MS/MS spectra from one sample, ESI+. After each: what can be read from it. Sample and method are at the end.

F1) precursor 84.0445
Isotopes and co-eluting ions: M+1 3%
56.0497 = 10000 <C3H6N+ (loss of CO)>
66.0114 = 3022
84.0446 = 9868 <C4H6NO+ precursor>
The ion is C4H6NO+. May be an in-source fragment. (p = 0.98). Retention 0.8 min. Collision energy 35.

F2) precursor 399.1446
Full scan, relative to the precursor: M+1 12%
60.9620 = 2520
97.0287 = 6787 <C5H5O2+>
108.8814 = 2450
136.0620 = 7476
206.8236 = 2445
250.0944 = 10000 <C10H12N5O3+>
368.1009 = 2266
The ion is C15H23N6O5S+. Class: 5'-deoxyribonucleosides. (p = 1.00). Retention 0.8 min. Collision energy 35.

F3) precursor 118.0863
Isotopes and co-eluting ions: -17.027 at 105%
58.0654 = 2598 <C3H8N+ (loss of C2H4O2)>
71.8898 = 1052
72.0447 = 2512 <C3H6NO+ (loss of C2H6O)>
72.0810 = 1172 <C4H10N+ (loss of CH2O2)>
100.0762 = 10000 <C5H10NO+ (loss of H2O)>
101.0792 = 3452
The ion is C5H12NO2+. (p = 1.00). Retention 0.8 min. Collision energy 35.

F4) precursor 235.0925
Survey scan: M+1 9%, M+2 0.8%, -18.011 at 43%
56.0498 = 540 <C3H6N+>
59.0496 = 350
60.0448 = 4143 <C2H6NO+>
70.0290 = 285
84.0449 = 10000 <C4H6NO+>
85.0287 = 204
88.0397 = 652 <C3H6NO2+>
102.0554 = 1844 <C4H8NO2+>
106.0504 = 7144 <C3H8NO3+>
116.0348 = 403 <C4H6NO3+>
126.0556 = 797 <C6H8NO2+>
130.0505 = 570 <C5H8NO3+>
148.0609 = 985 <C5H10NO4+ (loss of C3H5NO2)>
154.0502 = 220
171.0771 = 581 <C7H11N2O3+ (loss of CH2O2 + H2O)>
199.0718 = 946 <C8H11N2O4+ (loss of 2 H2O)>
217.0827 = 2681 <C8H13N2O5+ (loss of H2O)>
The ion is C8H15N2O6+. (p = 1.00). Retention 0.8 min. Collision energy 35.

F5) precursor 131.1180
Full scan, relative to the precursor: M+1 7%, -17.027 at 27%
60.0448 = 722 <C2H6NO+ (loss of C4H9N)>
72.0448 = 634 <C3H6NO+ (loss of C3H9N)>
72.0813 = 10000 <C4H10N+ (loss of C2H5NO)>
114.0919 = 7856 <C6H12NO+ (loss of NH3)>
131.1184 = 1216 <C6H15N2O+ precursor>
The ion is C6H15N2O+. Class: Carboximidic acids and derivatives. (p = 1.00). Retention 0.8 min. Collision energy 35.

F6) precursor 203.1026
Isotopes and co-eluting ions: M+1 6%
57.0702 = 213
70.0655 = 10000 <C4H8N+>
203.1034 = 641 <C8H15N2O4+ precursor>
The ion is C8H15N2O4+. Class: Carboxylic acids and derivatives. (p = 0.98). Retention 0.9 min. Collision energy 35.

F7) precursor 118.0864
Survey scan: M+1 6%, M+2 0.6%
55.0546 = 2432 <C4H7+ (loss of CH5NO2)>
57.0577 = 368
72.0812 = 10000 <C4H10N+ (loss of CH2O2)>
The ion is C5H12NO2+. Class: Carboxylic acids and derivatives. (p = 1.00). Retention 1.1 min. Collision energy 35.

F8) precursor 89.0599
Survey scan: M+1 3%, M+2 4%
60.0713 = 311
61.0288 = 10000 <C2H5O2+ (loss of C2H4)>
71.0529 = 284
The ion is C4H9O2+. (p = 0.99). Retention 2.4 min. Collision energy 35.

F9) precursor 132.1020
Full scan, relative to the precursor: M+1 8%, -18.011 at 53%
86.0969 = 10000 <C5H12N+ (loss of CH2O2)>
Likely formula C6H13NO2 ([M+H]+, ion C6H14NO2+). Class: Carboxylic acids and derivatives. (p = 0.99). Retention 2.9 min. Collision energy 35.
Candidates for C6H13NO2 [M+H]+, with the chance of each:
Leucine, CC(C)CC(N)C(=O)O 47%
Isoleucine, CCC(C)C(N)C(=O)O 12%
Norleucine, CCCCC(N)C(=O)O 3%
not listed 38%

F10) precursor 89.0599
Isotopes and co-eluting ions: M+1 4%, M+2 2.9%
53.9486 = 289
61.0288 = 10000 <C2H5O2+ (loss of C2H4)>
70.0653 = 293
The ion is C4H9O2+. (p = 0.99). Retention 2.9 min. Collision energy 35.
Candidates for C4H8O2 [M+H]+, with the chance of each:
Ethyl acetate, CCOC(C)=O 8%
Isopropyl formate, CC(C)OC=O 4%
not listed 88%

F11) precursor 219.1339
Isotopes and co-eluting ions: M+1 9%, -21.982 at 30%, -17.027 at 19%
57.0699 = 801 <C4H9+>
81.0437 = 728
84.8715 = 801
86.0969 = 10000 <C5H12N+>
94.1051 = 667
102.9978 = 889
124.1240 = 761
184.8376 = 734
200.0016 = 763
203.8799 = 745
The ion is C9H19N2O4+. Class: Carboxylic acids and derivatives. (p = 0.95). Retention 4.0 min. Collision energy 35.

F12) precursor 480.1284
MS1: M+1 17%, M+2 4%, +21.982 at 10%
84.0447 = 1841 <C4H6NO+>
85.0287 = 2260 <C4H5O2+>
109.0287 = 1615 <C6H5O2+>
116.0168 = 5249 <C4H6NOS+>
144.0119 = 2908 <C5H6NO2S+>
162.0226 = 8789 <C5H8NO3S+>
167.0166 = 2363 <C8H7O2S+>
179.0489 = 1582 <C5H11N2O3S+>
194.0273 = 1638 <C9H8NO2S+>
213.0225 = 7031 <C9H9O4S+>
230.0488 = 3792 <C9H12NO4S+>
248.0594 = 4465 <C9H14NO5S+>
287.0706 = 3325 <C11H15N2O5S+>
316.0495 = 2288 <C12H14NO7S+>
333.0762 = 10000 <C12H17N2O7S+>
351.0868 = 7285 <C12H19N2O8S+>
405.0981 = 3125 <C15H21N2O9S+ (loss of C2H5NO2)>
480.1324 = 3242 <C17H26N3O11S+ precursor>
Likely formula C17H25N3O11S ([M+H]+, ion C17H26N3O11S+). Class: Carboxylic acids and derivatives. (p = 0.92). Retention 4.1 min. Collision energy 35.

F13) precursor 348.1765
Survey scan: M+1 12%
74.0603 = 10000 <C3H8NO+>
75.0372 = 2822
118.0866 = 4143 <C5H12NO2+>
131.9281 = 3164
158.0925 = 2959 <C6H12N3O2+>
201.1240 = 3440 <C9H17N2O3+>
219.1350 = 6982 <C9H19N2O4+>
240.7587 = 3577
316.2565 = 3813
The ion is C14H26N3O7+. (p = 0.93). Retention 4.5 min. Collision energy 35.
Candidates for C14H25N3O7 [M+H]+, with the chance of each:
Glu-Thr-Val, CC(C)C(NC(=O)C(NC(=O)C(N)CCC(=O)O)C(C)O)C(=O)O 8%
CC(C)C(NC(=O)C(NC(=O)CCC(N)C(=O)O)C(C)O)C(=O)O (in silico) 6%
not listed 86%

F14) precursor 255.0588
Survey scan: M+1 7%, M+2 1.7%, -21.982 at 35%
55.0546 = 2413 <C4H7+>
57.0701 = 4193 <C4H9+>
67.0546 = 1171 <C5H7+>
69.0700 = 3124 <C5H9+>
79.0545 = 1195 <C6H7+>
81.0701 = 1616 <C6H9+>
95.0859 = 1453 <C7H11+>
107.0857 = 1396
109.1019 = 1389
135.1174 = 1876
214.8077 = 1371
225.0441 = 1793
255.0593 = 10000 <C8H12N2NaO6+ precursor>
The ion is C8H12N2NaO6+. Class: Carboxylic acids and derivatives. Another ion of the same compound would help confirm this. (p = 0.95). Retention 4.8 min. Collision energy 35.

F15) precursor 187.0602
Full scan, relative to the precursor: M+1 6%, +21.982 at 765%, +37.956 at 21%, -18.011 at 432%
57.9166 = 384
65.0388 = 690 <C5H5+>
67.0546 = 10000 <C5H7+>
77.0388 = 489 <C6H5+>
79.0545 = 1350 <C6H7+>
81.0338 = 782 <C5H5O+>
81.0702 = 779 <C6H9+>
95.0496 = 2220 <C6H7O+ (loss of C2H4O4)>
95.0858 = 525
109.0288 = 656 <C6H5O2+ (loss of C2H6O3)>
109.1016 = 895
123.0445 = 3833 <C7H7O2+ (loss of CH2O2 + H2O)>
151.0395 = 1588 <C8H7O3+ (loss of 2 H2O)>
169.0502 = 513 <C8H9O4+ (loss of H2O)>
Likely formula C8H10O5 ([M+H]+, ion C8H11O5+). (p = 0.98). Retention 5.0 min. Collision energy 35.
Candidates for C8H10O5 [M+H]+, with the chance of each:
Endothall, O=C(O)C1C2CCC(O2)C1C(=O)O 35%
2-hydroxy-3-(2-methylidenecyclopropyl)butanedioic acid, C=C1CC1C(C(=O)O)C(O)C(=O)O 5%
3-(2-hydroxy-4-methyl-5-oxo-2H-furan-3-yl)propanoic acid, CC1=C(CCC(=O)O)C(O)OC1=O 4%
not listed 56%

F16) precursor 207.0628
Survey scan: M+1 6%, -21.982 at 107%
67.0546 = 3936 <C5H7+>
69.0702 = 10000 <C5H9+>
73.0650 = 4642 <C4H9O+>
80.9482 = 4772
84.9600 = 5145
95.0858 = 4685 <C7H11+>
97.0655 = 3296 <C6H9O+>
105.0701 = 4747 <C8H9+>
110.0952 = 3155
111.1173 = 6324
119.0862 = 3994
133.1016 = 3455
135.9057 = 4475
139.1227 = 2969
189.1645 = 3278
The ion is C9H12NaO4+. Another ion of the same compound would help confirm this. (p = 0.98). Retention 6.1 min. Collision energy 35.

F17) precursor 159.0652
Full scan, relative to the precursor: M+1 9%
61.0347 = 4663
71.0495 = 5312 <C4H7O+ (loss of C3H4O3)>
72.0448 = 4663
79.0106 = 4207
81.0702 = 10000 <C6H9+ (loss of CH2O4)>
The ion is C7H11O4+. May be an in-source fragment. (p = 0.92). Retention 7.6 min. Collision energy 35.

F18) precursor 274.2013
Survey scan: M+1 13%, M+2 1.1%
55.0544 = 467 <C4H7+>
57.0701 = 502 <C4H9+>
59.0494 = 522
63.9177 = 281
69.0701 = 387 <C5H9+>
71.0859 = 356 <C5H11+>
76.0397 = 10000 <C2H6NO2+>
80.9481 = 296
81.0702 = 395 <C6H9+>
83.0858 = 510 <C6H11+>
95.0860 = 344 <C7H11+>
109.1015 = 313 <C8H13+>
163.1486 = 714 <C12H19+>
180.2299 = 339
181.1588 = 317 <C12H21O+ (loss of C2H7NO3)>
225.2092 = 278
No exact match. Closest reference: 3-hydroxy-C12 homoserine lactone, CCCCCCCCCC(O)CC(=O)NC1CCOC1=O ([M+H]+ 300.2169), shifted by -26.0157 (-C2H2). That gives C14H27NO4 ([M+H]+). Probably C2H2 fewer; the site is not known. The scaffold is a hypothesis. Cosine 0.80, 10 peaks. Retention 9.2 min. Collision energy 35.

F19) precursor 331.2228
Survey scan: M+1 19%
76.0397 = 10000 <C2H6NO2+>
81.0701 = 886 <C6H9+>
83.0857 = 733 <C6H11+>
87.0554 = 1589 <C3H7N2O+>
97.1016 = 745 <C7H13+>
115.0506 = 2206 <C4H7N2O2+>
133.0614 = 4792 <C4H9N2O3+>
181.1594 = 1621 <C12H21O+>
187.1930 = 656
195.1354 = 687 <C7H19N2O4+>
207.9842 = 555
238.1807 = 2374 <C14H24NO2+ (loss of C2H7NO3)>
Likely formula C16H30N2O5 ([M+H]+, ion C16H31N2O5+). (p = 0.96). Retention 9.3 min. Collision energy 35.
Candidates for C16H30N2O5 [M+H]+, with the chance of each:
CCCCCCCCCC(O)CC(=O)NCC(=O)NCC(=O)O (in silico) 20%
not listed 80%

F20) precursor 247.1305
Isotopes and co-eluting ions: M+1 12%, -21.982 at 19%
57.0702 = 747 <C4H9+>
105.0717 = 654
121.1016 = 768 <C9H13+>
136.1582 = 662
247.1315 = 10000 <C13H20NaO3+ precursor>
The ion is C13H20NaO3+. Another ion of the same compound would help confirm this. (p = 0.96). Retention 9.3 min. Collision energy 35.

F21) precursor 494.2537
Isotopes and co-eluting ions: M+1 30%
80.0499 = 10000 <C5H6N+>
119.0861 = 3096 <C9H11+>
135.0809 = 604 <C9H11O+>
415.2129 = 300
The ion is best explained as C29H36NO6+. Retention 9.7 min. Collision energy 35.

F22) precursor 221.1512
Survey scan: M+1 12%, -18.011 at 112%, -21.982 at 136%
55.0545 = 1785 <C4H7+>
57.0702 = 6973 <C4H9+>
58.0590 = 1501
59.0494 = 1589 <C3H7O+>
81.0702 = 1664 <C6H9+>
95.0859 = 1813 <C7H11+>
107.0860 = 1869 <C8H11+>
109.1016 = 3398 <C8H13+>
111.0808 = 2671 <C7H11O+>
119.0857 = 1653 <C9H11+>
121.0653 = 1700
121.1015 = 1648 <C9H13+>
122.9966 = 1331
133.1013 = 2002 <C10H13+ (loss of C2H9NaO2)>
137.0964 = 1758 <C9H13O+ (loss of C3H9NaO)>
165.0915 = 5127
193.1590 = 2372
221.1530 = 10000 <C12H22NaO2+ precursor>
The ion is C12H22NaO2+. Another ion of the same compound would help confirm this. (p = 0.98). Retention 9.9 min. Collision energy 35.

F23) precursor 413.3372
51.0374 = 673
54.9767 = 676
61.0421 = 718
70.0655 = 5207 <C4H8N+>
71.0497 = 784 <C4H7O+>
110.0587 = 772
115.0871 = 10000 <C5H11N2O+>
116.0709 = 1242 <C5H10NO2+>
162.8393 = 855
200.1127 = 777
246.8977 = 747
334.8876 = 800
377.3175 = 1450 <C23H41N2O2+ (loss of 2 H2O)>
395.3285 = 2152 <C23H43N2O3+ (loss of H2O)>
Likely formula C23H44N2O4 ([M+H]+, ion C23H45N2O4+). Class: Carboxylic acids and derivatives. (p = 0.93). Retention 10.1 min. Collision energy 35.

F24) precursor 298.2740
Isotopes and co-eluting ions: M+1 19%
53.0422 = 334
53.9204 = 335
55.0545 = 1423 <C4H7+>
55.0619 = 276
57.0701 = 945 <C4H9+>
69.0703 = 2832 <C5H9+>
71.0859 = 532 <C5H11+>
74.0968 = 476 <C4H12N+>
76.0398 = 10000 <C2H6NO2+>
83.0858 = 1079 <C6H11+>
97.1014 = 1279 <C7H13+>
120.9413 = 344
298.2741 = 381 <C18H36NO2+ precursor>
Likely formula C18H35NO2 ([M+H]+, ion C18H36NO2+). (p = 0.85). Retention 10.2 min. Collision energy 35.

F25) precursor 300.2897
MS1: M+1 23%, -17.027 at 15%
57.0703 = 1161 <C4H9+>
58.0655 = 2556 <C3H8N+>
58.9233 = 170
62.9691 = 164
71.0857 = 637 <C5H11+>
75.0460 = 199
85.1016 = 251 <C6H13+>
94.9948 = 169
104.0711 = 1737 <C4H10NO2+>
119.1562 = 167
135.1263 = 177
234.8271 = 184
245.0794 = 272
263.7487 = 184
300.2909 = 10000 <C18H38NO2+ precursor>
The ion is C18H38NO2+. (p = 1.00). Retention 10.3 min. Collision energy 35.
Candidates, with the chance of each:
laurcetium, CCCCCCCCCCCC[N+](C)(C)CC(=O)OCC as [M]+ 6%
carboxymethyl-dimethyl-tetradecylazanium, CCCCCCCCCCCCCC[N+](C)(C)CC(=O)O as [M+H]+ 4%
not listed 90%

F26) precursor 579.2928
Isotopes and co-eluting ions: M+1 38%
69.0702 = 215
301.1422 = 10000 <C16H22NaO4+>
The ion is C32H44NaO8+. (p = 0.91). Retention 10.3 min. Collision energy 35.

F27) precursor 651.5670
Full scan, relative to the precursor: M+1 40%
67.0546 = 335
70.0655 = 6489 <C4H8N+>
81.0703 = 450 <C6H9+>
83.0860 = 251
95.0860 = 426 <C7H11+>
97.0765 = 305
115.0871 = 10000 <C5H11N2O+>
116.0711 = 1320 <C5H10NO2+>
133.0974 = 229
141.0665 = 255
263.2382 = 355
359.3070 = 775
377.3176 = 3186 <C23H41N2O2+>
378.3017 = 854 <C23H40NO3+>
395.3284 = 2015 <C23H43N2O3+>
510.4615 = 250
633.5587 = 902 <C39H73N2O4+ (loss of H2O)>
651.5696 = 8774 <C39H75N2O5+ precursor>
Likely formula C39H74N2O5 ([M+H]+, ion C39H75N2O5+). (p = 0.93). Retention 10.4 min. Collision energy 35.
Candidates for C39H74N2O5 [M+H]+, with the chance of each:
CCCCCCC=CCCCCCCCC(CC(=O)NC(CCCN)C(=O)O)OC(=O)CCCCCCCCCCCCCCC (in silico) 13%
CCCCCCCCC=CC(CCCCCCC(=O)NC(CCCN)C(=O)O)OC(=O)CCCCCCCCCCCCCCC 6%
not listed 81%

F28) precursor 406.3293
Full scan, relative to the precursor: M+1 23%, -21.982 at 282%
360.3251 = 6206 <C22H43NNaO+ (loss of CH2O2)>
406.3308 = 10000 <C23H45NNaO3+ precursor>
The ion is C23H45NNaO3+. (p = 0.92). Retention 10.5 min. Collision energy 35.
Candidates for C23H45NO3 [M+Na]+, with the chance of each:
Serinolamide A, CCCCCCCCCCCCCC=CCCC(=O)N(C)C(CO)COC 15%
11-(dodecanoylamino)undecanoic acid, CCCCCCCCCCCC(=O)NCCCCCCCCCCC(=O)O 3%
not listed 82%

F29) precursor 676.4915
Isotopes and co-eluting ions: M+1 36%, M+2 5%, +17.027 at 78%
57.0702 = 612 <C4H9+>
67.0547 = 464 <C5H7+>
69.0703 = 598 <C5H9+>
71.0859 = 521 <C5H11+>
81.0704 = 925 <C6H9+>
83.0860 = 624 <C6H11+>
85.1014 = 322
93.0701 = 210
95.0860 = 935 <C7H11+>
97.1016 = 457 <C7H13+>
109.1018 = 449 <C8H13+>
121.1014 = 327
135.1172 = 229
162.0766 = 423 <C6H12NO4+>
523.4731 = 268
535.4743 = 10000 <C34H63O4+>
Fragments are those of a phosphatidylethanolamine. Mass fits PE 31:1, C36H70NO8P, as [M+H]+. Only the total of carbons and double bonds is known. Retention 10.7 min. Collision energy 35.

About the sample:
Source: Vibrio cholerae
Acquired on: Thermo Fusion Orbitrap
Strain: N16961 background
Method: rp pos
Material: bacterial cells
Sample: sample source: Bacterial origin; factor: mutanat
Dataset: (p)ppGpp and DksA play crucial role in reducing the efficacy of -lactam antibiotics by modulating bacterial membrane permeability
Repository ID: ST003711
